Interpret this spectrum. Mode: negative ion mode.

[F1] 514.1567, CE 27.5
[[57.0344,6] C3H5O- | [59.0138,13] C2H3O2- | [71.0139,14] C3H3O2- | [72.9931,4] | [75.0087,3] | [83.0139,2] | [84.0219,2] | [85.0296,56] C4H5O2- | [86.0321,2] | [89.0245,9] C3H5O3- | [96.9602,2] | [101.0252,2] | [111.0088,2] | [113.0248,2] | [115.0040,2] | [129.0194,3] | [133.0143,7] C4H5O5- | [147.0301,5] C5H7O5- | [154.0621,2] | [161.0251,3] | [170.9697,2] | [172.0616,4] C7H10NO4- | [173.0098,2] | [179.0346,3] | [191.0195,22] C6H7O7- | [209.0304,100] C6H9O8- | [210.0349,2] | [249.8928,2] | [341.1094,12] C12H21O11- | [371.0630,9] C15H15O11-]
-> C22H28NO13-; most likely C22H29NO13 as [M-H]-. No structure assigned.

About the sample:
Organism listed for the study: Leonurus japonicus
MS platform: Q Exactive
Dataset: Reference metabolome of Leonurus japonicus, several tissues, redundant spectra removed
